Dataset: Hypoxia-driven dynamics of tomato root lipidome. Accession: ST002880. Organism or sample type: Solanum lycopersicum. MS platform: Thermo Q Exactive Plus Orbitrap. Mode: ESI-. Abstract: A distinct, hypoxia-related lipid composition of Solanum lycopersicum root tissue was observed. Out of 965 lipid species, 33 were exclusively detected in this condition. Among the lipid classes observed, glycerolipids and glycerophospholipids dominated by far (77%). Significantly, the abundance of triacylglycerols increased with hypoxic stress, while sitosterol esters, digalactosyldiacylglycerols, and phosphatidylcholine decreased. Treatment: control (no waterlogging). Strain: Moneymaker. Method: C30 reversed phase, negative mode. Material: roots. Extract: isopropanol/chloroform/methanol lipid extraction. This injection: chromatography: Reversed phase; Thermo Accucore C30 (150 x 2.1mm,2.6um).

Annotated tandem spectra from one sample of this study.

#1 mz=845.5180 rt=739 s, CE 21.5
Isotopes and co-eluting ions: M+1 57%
93.950,5.4
158.975,1.5
219.238,1.9
241.012,4.6 "C6H10O8P-"
269.249,2.6 "C17H33O2-"
277.217,2.0 "C18H29O2-"
298.239,1.3
369.979,1.4
379.971,1.3
405.242,4.7 "C20H38O6P-"
567.293,4.4 "C26H48O11P-"
845.518,100.0 "C44H78O13P- precursor"
ID: Fragments are those of a phosphatidylinositol. Mass fits PI 17:0_18:3, C44H79O13P, as [M-H]-. Chain lengths come from the fragments; sn-positions and double-bond positions are open.

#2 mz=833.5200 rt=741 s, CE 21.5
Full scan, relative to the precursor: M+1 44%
218.965,3.1
241.012,4.1 "C6H10O8P-"
255.234,2.8
260.225,2.0
279.232,2.2 "C18H31O2-"
391.225,4.2 "C19H36O6P-"
553.279,3.5 "C25H46O11P-"
833.518,100.0 "C43H78O13P- precursor"
ID: phosphatidylinositol; PI 16:0_18:2; C43H79O13P; [M-H]-. Chain lengths come from the fragments; sn-positions and double-bond positions are open.

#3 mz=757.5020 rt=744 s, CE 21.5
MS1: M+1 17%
115.919,4.4
152.995,6.4
158.974,5.9
269.249,47.3 "C17H33O2-"
277.194,2.3 "C14H30O3P-"
277.218,19.4 "C18H29O2-"
279.232,3.4
413.209,3.7 "C21H34O6P-"
487.249,3.0
505.254,3.0
509.657,1.9
757.501,100.0 "C41H74O10P- precursor"
ID: Level 3: PG 17:0_18:3 | C41H75O10P | [M-H]-.

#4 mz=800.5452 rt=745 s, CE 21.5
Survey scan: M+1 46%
222.935,1.1
251.202,1.8
253.217,38.0 "C16H29O2-"
255.233,12.5 "C16H31O2-"
263.201,2.3
277.218,15.3 "C18H29O2-"
279.233,49.1 "C18H31O2-"
281.249,3.2
411.361,1.0
475.561,1.1
478.293,2.4
480.306,1.5
504.309,2.9
740.524,100.0 "C41H75NO8P- loss of C2H4O2"
ID: Level 3: PC 16:1_18:2 | C42H78NO8P | [M+HCOO]-. Chain lengths come from the fragments; sn-positions and double-bond positions are open.

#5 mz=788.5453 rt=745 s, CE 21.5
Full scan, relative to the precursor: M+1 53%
80.949,5.6
219.241,1.4
241.217,60.9 "C15H29O2-"
279.233,43.4 "C18H31O2-"
466.296,3.3
486.299,1.1
504.308,4.0
728.524,100.0 "C40H75NO8P- loss of C2H4O2"
ID: Lipid: PC 15:0_18:2 (C41H78NO8P, [M+HCOO]-). Chain lengths come from the fragments; sn-positions and double-bond positions are open.

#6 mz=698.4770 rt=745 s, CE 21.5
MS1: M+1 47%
50.014,1.4
239.202,33.9 "C15H27O2-"
277.217,4.3 "C18H29O2-"
279.201,3.1
279.233,100.0 "C18H31O2-"
279.265,2.7
436.247,8.8 "C20H39NO7P-"
487.158,1.8
698.477,34.2 "C38H69NO8P- precursor"
ID: Likely formula C38H70NO8P ([M-H]-, ion C38H69NO8P-).

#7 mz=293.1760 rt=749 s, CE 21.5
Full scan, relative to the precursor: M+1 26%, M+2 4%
71.012,7.6
78.911,2.8
165.027,3.4
215.748,2.8
220.147,5.8
221.134,5.6 "C17H17- loss of H8O4"
221.154,68.0 "C14H21O2- loss of C3H4O2"
236.105,100.0 "C13H16O4-•"
293.176,47.5 "C17H25O4- precursor"
ID: Ion formula C17H25O4-; adduct and structure open.

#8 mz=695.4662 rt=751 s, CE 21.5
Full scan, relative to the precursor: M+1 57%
78.957,16.7
152.995,32.4
243.847,2.7
279.233,100.0 "C18H31O2-"
415.225,99.9 "C21H36O6P-"
433.236,40.1 "C21H38O7P-"
519.578,3.0
695.466,51.6 "C39H68O8P- precursor"
ID: PA 18:2_18:2, C39H69O8P, [M-H]-; phosphatidic acid by its class-specific fragments.

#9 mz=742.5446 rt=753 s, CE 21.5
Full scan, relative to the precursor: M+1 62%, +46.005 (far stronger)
59.012,9.8
71.012,11.6
71.088,10.6 "C5H11-"
89.023,24.2
101.023,15.6
119.034,16.3
179.055,11.3 "C6H11O6-"
255.233,20.9 "C16H31O2-"
256.237,14.7
277.217,39.5 "C18H29O2-"
278.220,41.0
279.224,23.2
534.490,53.5 "C34H64NO3-"
696.543,100.0 "C40H74NO8- loss of CH2O2"
ID: Likely formula C40H75NO8 ([M+HCOO]-, ion C41H76NO10-).

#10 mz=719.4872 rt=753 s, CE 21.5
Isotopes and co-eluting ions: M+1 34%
75.911,3.1
79.945,6.1
152.995,6.4 "C3H6O5P-"
219.102,4.9 "C13H15O3-"
227.201,4.3
253.217,51.5 "C16H29O2-"
255.233,22.1 "C16H31O2-"
580.847,4.9
626.999,4.6
719.487,100.0 "C38H72O10P- precursor"
ID: [M-H]- of PG 16:0_16:1, C38H73O10P (rule-based lipid annotation). Double-bond positions are not determined.

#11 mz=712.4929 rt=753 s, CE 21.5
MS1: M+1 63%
55.900,3.6
63.937,2.9
92.130,2.5
97.933,3.0
132.102,4.0 "C6H14NO2-"
253.218,42.9 "C16H29O2-"
270.711,4.3
277.218,13.4 "C18H29O2-"
279.233,100.0 "C18H31O2-"
336.686,3.5
450.268,6.0
551.121,4.1
644.157,3.1
712.493,41.2 "C39H71NO8P- precursor"
ID: Likely formula C39H72NO8P ([M-H]-, ion C39H71NO8P-). Class: Glycerophospholipids.

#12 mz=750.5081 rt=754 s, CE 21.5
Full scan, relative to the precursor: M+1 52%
147.187,5.8
241.217,13.8 "C15H29O2-"
253.122,5.1
277.217,82.0 "C18H29O2-"
293.249,100.0 "C19H33O2-"
474.264,10.1 "C23H41NO7P-"
690.512,10.7
739.521,6.0
750.505,45.0 "C42H73NO8P- precursor"
ID: Likely formula C42H74NO8P ([M-H]-, ion C42H73NO8P-).

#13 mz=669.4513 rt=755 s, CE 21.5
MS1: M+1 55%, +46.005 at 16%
78.958,17.7
96.968,3.8
136.825,2.9
152.995,40.3 "C3H6O5P-"
255.233,72.2 "C16H31O2-"
277.217,34.1 "C18H29O2-"
391.226,100.0 "C19H36O6P-"
409.236,40.3 "C19H38O7P-"
413.208,18.9
464.758,4.1
669.451,64.3 "C37H66O8P- precursor"
ID: [M-H]- of PA 16:0_18:3, C37H67O8P (rule-based lipid annotation).

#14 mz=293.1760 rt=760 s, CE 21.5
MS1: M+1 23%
63.088,2.9
71.012,7.5
130.979,3.1
220.147,7.1
221.154,63.6 "C14H21O2- loss of C3H4O2"
236.105,100.0 "C13H16O4-•"
247.222,3.2
293.176,47.9 "C17H25O4- precursor"
ID: Ion formula C17H25O4-; adduct and structure open.

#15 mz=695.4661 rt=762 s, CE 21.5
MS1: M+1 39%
78.958,19.2
96.968,2.3
152.995,34.3
279.233,100.0 "C18H31O2-"
415.225,94.9 "C21H36O6P-"
433.236,32.3 "C21H38O7P-"
695.466,43.1 "C39H68O8P- precursor"
ID: phosphatidic acid; PA 18:2_18:2; C39H69O8P; [M-H]-. Chain lengths come from the fragments; sn-positions and double-bond positions are open.

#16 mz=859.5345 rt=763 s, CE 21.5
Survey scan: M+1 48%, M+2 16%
71.082,8.1
127.978,2.1
155.067,1.8
180.865,1.7
241.012,6.3 "C6H10O8P-"
279.232,2.0 "C18H31O2-"
281.250,3.1
311.035,1.8
417.243,4.9 "C28H33O3-"
577.276,2.6
579.291,4.1
597.971,2.2
625.792,1.9
859.535,100.0 "C45H80O13P- precursor"
ID: PI 18:1_18:2, C45H81O13P, [M-H]-; phosphatidylinositol by its class-specific fragments.

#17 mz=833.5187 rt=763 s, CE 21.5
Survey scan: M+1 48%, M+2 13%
152.995,0.9 "C3H6O5P-"
223.001,1.0 "C6H8O7P-"
241.012,5.9 "C6H10O8P-"
255.233,2.6 "C16H31O2-"
279.233,3.2 "C18H31O2-"
297.039,0.6
391.226,5.2 "C19H36O6P-"
415.226,0.9 "C21H36O6P-"
553.278,4.8 "C25H46O11P-"
571.286,0.6
577.279,1.0 "C27H46O11P-"
833.519,100.0 "C43H78O13P- precursor"
ID: [M-H]- of PI 16:0_18:2, C43H79O13P (rule-based lipid annotation).

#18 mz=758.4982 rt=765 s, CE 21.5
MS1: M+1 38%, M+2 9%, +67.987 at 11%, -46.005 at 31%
70.093,7.4
70.097,2.2
78.958,7.5
152.995,9.4 "C3H6O5P-"
255.233,19.2 "C16H31O2-"
279.233,10.5 "C18H31O2-"
391.225,53.6 "C19H36O6P-"
409.237,17.3 "C19H38O7P-"
415.226,13.4 "C21H36O6P-"
671.346,2.2
671.466,100.0 "C37H68O8P- loss of C3H5NO2"
671.585,2.1
672.469,2.0
758.498,29.7 "C40H73NO10P- precursor"
ID: Ion formula C40H73NO10P-; adduct and structure open.

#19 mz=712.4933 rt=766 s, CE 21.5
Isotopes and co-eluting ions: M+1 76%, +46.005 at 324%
215.955,3.0
251.203,3.4
253.217,49.8 "C16H29O2-"
255.233,10.0 "C16H31O2-"
277.218,25.2 "C18H29O2-"
279.233,100.0 "C18H31O2-"
281.914,2.7
450.262,5.3 "C21H41NO7P-"
658.912,3.3
712.493,50.3 "C39H71NO8P- precursor"
ID: Likely formula C39H72NO8P ([M-H]-, ion C39H71NO8P-). Class: Glycerophospholipids.

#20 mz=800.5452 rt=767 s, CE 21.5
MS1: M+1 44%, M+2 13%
168.042,1.7
253.217,6.4 "C16H29O2-"
255.233,25.0 "C16H31O2-"
277.217,81.7 "C18H29O2-"
279.233,17.4 "C18H31O2-"
462.299,1.2
478.293,1.1
480.310,6.2 "C23H47NO7P-"
502.296,1.1
740.524,100.0 "C41H75NO8P- loss of C2H4O2"
ID: PC 16:0_18:3, C42H78NO8P, [M+HCOO]-; phosphatidylcholine by its class-specific fragments. Double-bond positions are not determined.

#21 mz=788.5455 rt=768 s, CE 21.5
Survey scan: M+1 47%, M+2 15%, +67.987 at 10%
70.977,2.0
80.949,5.7
168.042,1.4
241.217,25.2 "C15H29O2-"
251.201,1.9
279.233,81.2 "C18H31O2-"
448.283,1.3
466.294,7.1 "C22H45NO7P-"
504.314,1.2
728.524,100.0 "C40H75NO8P- loss of C2H4O2"
729.534,1.3
788.534,2.9
ID: Fragments are those of a phosphatidylcholine. Mass fits PC 15:0_18:2, C41H78NO8P, as [M+HCOO]-.

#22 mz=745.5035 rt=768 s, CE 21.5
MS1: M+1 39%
71.086,6.4 "C5H11-"
71.091,5.8
71.094,4.9
75.069,2.5
152.995,7.2 "C3H6O5P-"
253.217,46.1 "C16H29O2-"
255.231,3.2
279.233,4.9 "C18H31O2-"
281.249,24.0 "C18H33O2-"
369.407,2.4
417.243,3.8
488.903,2.5
509.285,4.7
745.503,100.0 "C40H74O10P- precursor"
ID: phosphatidylglycerol (or its isomer BMP); PG 16:1_18:1; C40H75O10P; [M-H]-. Chain lengths come from the fragments; sn-positions and double-bond positions are open.

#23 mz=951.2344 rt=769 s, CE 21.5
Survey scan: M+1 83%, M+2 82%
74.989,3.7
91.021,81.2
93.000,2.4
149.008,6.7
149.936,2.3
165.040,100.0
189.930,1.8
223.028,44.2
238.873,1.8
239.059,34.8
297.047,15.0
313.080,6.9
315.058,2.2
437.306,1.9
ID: No annotation.

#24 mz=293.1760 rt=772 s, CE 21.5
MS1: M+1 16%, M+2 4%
71.012,8.1
71.016,1.9
220.147,9.2
221.154,56.2 "C14H21O2- loss of C3H4O2"
221.176,2.8
236.105,100.0 "C13H16O4-•"
236.129,3.9
255.835,1.9
293.176,39.3 "C17H25O4- precursor"
ID: Ion formula C17H25O4-; adduct and structure open.

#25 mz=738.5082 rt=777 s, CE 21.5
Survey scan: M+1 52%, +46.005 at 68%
82.059,1.3
140.010,1.0
279.233,100.0 "C18H31O2-"
458.268,1.7
476.280,5.6
738.508,24.1 "C41H73NO8P- precursor"
ID: Head-group and chain ions give phosphatidylethanolamine: PE 18:2_18:2, C41H74NO8P, [M-H]-. Double-bond positions are not determined.

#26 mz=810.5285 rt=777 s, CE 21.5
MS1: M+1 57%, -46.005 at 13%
76.003,3.6
90.061,4.2
215.057,3.8
277.217,45.6 "C18H29O2-"
279.233,100.0 "C18H31O2-"
281.248,23.9 "C18H33O2-"
293.249,5.4 "C19H33O2-"
351.796,3.5
382.352,3.8
401.938,3.3
548.300,5.8 "C26H47NO9P-"
736.109,3.7
764.484,4.5
810.527,95.6 "C44H77NO10P- precursor"
ID: Ion formula C44H77NO10P-; adduct and structure open. Class: Glycerophospholipids.

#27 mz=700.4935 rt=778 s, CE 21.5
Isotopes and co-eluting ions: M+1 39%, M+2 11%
71.083,2.1
71.089,3.8
71.093,2.2
204.869,1.3
241.217,34.4 "C15H29O2-"
279.201,2.7
279.233,100.0 "C18H31O2-"
279.265,2.9
420.250,1.3
438.264,8.2
450.245,1.5
560.234,1.4
641.761,1.3
700.492,46.7 "C38H71NO8P- precursor"
ID: Ion formula probably C38H71NO8P-.

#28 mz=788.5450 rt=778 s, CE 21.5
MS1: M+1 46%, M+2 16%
80.949,5.3
241.217,21.7 "C15H29O2-"
255.233,1.7
265.217,8.4 "C17H29O2-"
279.233,77.9 "C18H31O2-"
448.282,1.5
466.295,5.4 "C22H45NO7P-"
504.308,1.1
728.524,100.0 "C40H75NO8P- loss of C2H4O2"
ID: Head-group and chain ions give phosphatidylcholine: PC 15:0_18:2, C41H78NO8P, [M+HCOO]-. Double-bond positions are not determined.

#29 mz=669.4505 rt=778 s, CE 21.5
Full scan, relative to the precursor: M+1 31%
70.975,3.8
70.979,2.7
78.958,20.0
96.968,2.5
152.995,40.0 "C3H6O5P-"
255.233,74.8 "C16H31O2-"
277.217,33.7 "C18H29O2-"
389.212,3.7
391.226,100.0 "C19H36O6P-"
391.278,3.6
409.236,40.2 "C19H38O7P-"
413.209,19.1 "C21H34O6P-"
431.218,2.6
669.450,60.7 "C37H66O8P- precursor"
ID: PA 16:0_18:3, C37H67O8P, [M-H]-; phosphatidic acid by its class-specific fragments.

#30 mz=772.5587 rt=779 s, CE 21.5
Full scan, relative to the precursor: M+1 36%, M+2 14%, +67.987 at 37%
59.012,4.9
89.023,18.1
101.023,6.4
113.023,4.8
119.033,11.5
179.055,7.8
241.217,12.2 "C15H29O2-"
279.232,58.3 "C18H31O2-"
391.231,4.0
546.486,20.4
564.498,8.1 "C35H66NO4-"
605.186,4.6
698.272,4.0
726.553,100.0 "C41H76NO9- loss of CH2O2"
ID: Ion formula C42H78NO11-; adduct and structure open. Class: Sphingolipids.

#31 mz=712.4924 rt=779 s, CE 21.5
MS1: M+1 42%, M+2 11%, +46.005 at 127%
140.010,2.6
158.975,2.6
253.217,6.0 "C16H29O2-"
255.206,1.1
255.233,30.7 "C16H31O2-"
277.217,100.0 "C18H29O2-"
279.233,18.9 "C18H31O2-"
434.268,1.9
452.277,7.0 "C21H43NO7P-"
456.257,1.2
712.493,45.5 "C39H71NO8P- precursor"
ID: Level 3: PE 16:0_18:3 | C39H72NO8P | [M-H]-.

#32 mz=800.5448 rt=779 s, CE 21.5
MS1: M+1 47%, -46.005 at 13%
255.232,30.4 "C16H31O2-"
255.899,4.1
277.217,72.8 "C18H29O2-"
279.234,12.0 "C18H31O2-"
310.727,4.3
457.316,4.5 "C25H45O7-"
480.309,5.9 "C23H47NO7P-"
486.414,4.3
740.523,100.0 "C41H75NO8P- loss of C2H4O2"
ID: Level 3: PC 16:0_18:3 | C42H78NO8P | [M+HCOO]-. Chain lengths come from the fragments; sn-positions and double-bond positions are open.

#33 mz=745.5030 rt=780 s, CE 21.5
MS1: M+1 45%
152.995,7.1
171.005,1.1
255.233,49.1 "C16H31O2-"
279.233,35.9 "C18H31O2-"
279.265,0.8
391.227,2.2 "C26H31O3-"
415.225,4.5 "C21H36O6P-"
465.261,1.7
483.271,1.7
489.262,2.2 "C24H42O8P-"
507.272,2.0 "C24H44O9P-"
745.503,100.0 "C40H74O10P- precursor"
ID: PG 16:0_18:2, C40H75O10P, [M-H]-; phosphatidylglycerol (or its isomer BMP) by its class-specific fragments. Chain lengths come from the fragments; sn-positions and double-bond positions are open.
